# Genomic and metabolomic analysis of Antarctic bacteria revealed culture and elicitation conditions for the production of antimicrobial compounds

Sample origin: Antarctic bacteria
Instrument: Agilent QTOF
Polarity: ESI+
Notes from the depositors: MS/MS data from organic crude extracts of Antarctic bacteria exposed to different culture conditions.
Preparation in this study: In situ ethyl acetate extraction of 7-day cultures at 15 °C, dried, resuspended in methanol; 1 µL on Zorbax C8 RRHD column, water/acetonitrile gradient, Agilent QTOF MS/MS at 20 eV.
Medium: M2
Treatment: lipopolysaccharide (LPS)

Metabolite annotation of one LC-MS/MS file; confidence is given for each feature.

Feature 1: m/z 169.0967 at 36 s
56.9632:27 69.0425:45 70.0649:100[C4H8N+ loss of C4H5NO2] 80.0482:44[C5H6N+ loss of C3H7NO2] 95.0558:33 101.0357:24[C3H5N2O2+ loss of C5H8]
ID: Likely formula C8H12N2O2 ([M+H]+, ion C8H13N2O2+).
Candidates, with the chance of each: 0.05 (5-pyrrolidin-2-yl-1,2-oxazol-3-yl)methanol, OCc1cc(C2CCCN2)on1 as [M+H]+ (in silico); 0.04 4-methyl-3-[(2S)-pyrrolidin-2-yl]-4H-1,2-oxazol-5-one, CC1C(=O)ON=C1C1CCCN1 as [M+H]+; 0.03 Alanyl-proline, CC(N)C(=O)N1CCCC1C(=O)O as [M+H-H2O]+; 0.88 something else

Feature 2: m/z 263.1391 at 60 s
51.0211:28[C4H3+] 55.0187:28[C3H3O+] 55.0407:6 55.0562:13 56.0499:8[C3H6N+] 56.0584:5 57.0575:6 58.0269:6[C2H4NO+] 65.0387:25[C5H5+] 67.0415:5 77.0380:100[C6H5+] 78.0408:5 80.0501:8[C5H6N+] 81.0353:4 86.0425:9 91.0541:43[C7H7+] 92.0577:5 96.0284:7 106.0541:5 106.0647:12[C7H8N+] 107.0479:45[C7H7O+] 108.0519:6 109.0732:4 113.0354:12[C4H5N2O2+] 115.0487:5[C4H7N2O2+] 120.0827:6 128.0514:7 130.0385:5 130.0665:8 131.0593:8[C8H7N2+] 139.0532:6[C11H7+] 140.0476:10[C10H6N+] 167.0568:8 167.0699:6[C9H11O3+ loss of C5H8N2] 168.0677:7 181.0766:6[C12H9N2+ loss of C2H10O3]
ID: Likely formula C14H18N2O3 ([M+H]+, ion C14H19N2O3+).

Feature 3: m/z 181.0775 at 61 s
50.0154:5 51.0231:100[C4H3+] 52.0288:9 53.0360:16 54.0359:5 64.0275:7 65.0362:14 67.0170:6 70.0638:12 74.0142:23 75.0227:48 76.0292:10 77.0394:71[C6H5+] 78.0318:7 78.0463:13 80.0466:10 83.0605:7 86.0120:6 88.0169:11 88.0273:8 89.0368:15[C7H5+ loss of C5H4N2] 98.0140:12 99.0231:14 101.0392:9[C8H5+ loss of C4H4N2] 102.0457:9 113.0389:9[C9H5+ loss of C3H4N2] 126.0490:10 127.0441:12 128.0499:11[C9H6N+ loss of C3H3N] 140.0464:9 141.0557:5 153.0521:4
ID: The ion is C12H9N2+.

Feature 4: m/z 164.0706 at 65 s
50.0130:16 51.0091:11 51.0226:49[C4H3+] 52.0161:9 52.9989:5 53.0358:7 54.0314:21 62.0137:20 63.0223:12[C5H3+] 65.0368:100[C5H5+ loss of C4H5NO2] 66.0328:23[C4H4N+ loss of C5H6O2] 67.0390:37 68.0480:9[C4H6N+ loss of C5H4O2] 74.0173:6 75.0074:7 75.0229:13 76.0150:8 77.0360:29 80.0459:5 86.0119:17 87.0075:26 89.0362:25 91.0374:5 92.0431:7 93.0543:6 94.0241:5 95.0326:40 104.0469:11 120.0433:5[C7H6NO+ loss of C2H4O] 147.0137:5
ID: The ion is C9H10NO2+.

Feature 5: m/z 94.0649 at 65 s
50.0140:100 51.0216:11[C4H3+ loss of C2H5N] 52.9990:9 53.0202:4 55.9332:4 67.9223:11
ID: The ion is C6H8N+.
